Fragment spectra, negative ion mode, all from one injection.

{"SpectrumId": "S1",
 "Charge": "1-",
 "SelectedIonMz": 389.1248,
 "ions": [[96.9589,0.162],[134.0364,0.368,"C8H6O2-•"],[149.0239,0.032,"C8H5O3-"],[149.0598,0.150,"C9H9O2-"],[150.0313,0.333,"C8H6O3-•"],[151.0392,0.112,"C8H7O3-"],[165.0549,1.000,"C9H9O3-"],[178.0266,0.263,"C9H6O4-•"],[180.0427,0.057],[193.0501,0.886,"C10H9O4-"],[195.0658,0.400,"C10H11O4-"],[282.0899,0.104],[341.1036,0.240],[389.1259,0.033]]}
ID: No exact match. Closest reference: 3-methoxy-4-[2-methoxy-4-(1,2,3-trihydroxypropyl)phenoxy]benzoic acid, COc1cc(C(=O)O)ccc1Oc1ccc(C(O)C(O)CO)cc1OC ([M-H]- 363.1085), shifted by +26.0157 (+C2H2). So [M-H]- of C20H22O8. Most simply C2H2 more (two carbons and a double bond), position undetermined. The link is tentative. RT 1.8 min. Energy setting: 30.

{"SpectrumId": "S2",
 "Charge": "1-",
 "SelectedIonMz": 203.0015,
 "ions": [[59.0124,0.017],[71.0127,0.035],[85.0105,0.809,"C4H5S-"],[87.0076,0.065,"C3H3O3-"],[111.0359,0.014],[115.0025,0.152,"C4H3O4- (C3H4OS lost)"],[115.0212,1.000,"C5H7OS- (C2O4 lost)"],[118.0682,0.015],[140.9028,0.017],[159.0113,0.698,"C6H7O3S- (CO2 lost)"],[175.0242,0.095],[203.0019,0.023,"precursor"]]}
ID: Best ion formula, uncertain: C7H7O5S-. Confidence 0.86. RT 1.8 min. Energy setting: 30.

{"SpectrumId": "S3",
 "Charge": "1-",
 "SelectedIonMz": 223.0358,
 "ions": [[52.0179,0.022],[80.0129,0.200,"C4H2NO-"],[108.0080,0.079],[136.0030,1.000],[136.0284,0.013],[139.0026,0.017],[163.0144,0.011],[166.0138,0.033],[196.0243,0.014],[223.0359,0.330,"precursor"]]}
ID: Best ion formula, uncertain: C9H7N2O5-. Confidence 0.55. RT 1.8 min. Energy setting: 30.

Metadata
Organism or sample type: Arabidopsis thaliana
Instrument: Thermo Q Exactive HF hybrid Orbitrap
Sample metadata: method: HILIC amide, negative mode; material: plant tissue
Project: Arabidopsis Nit1 knockout metabolomics
Accession: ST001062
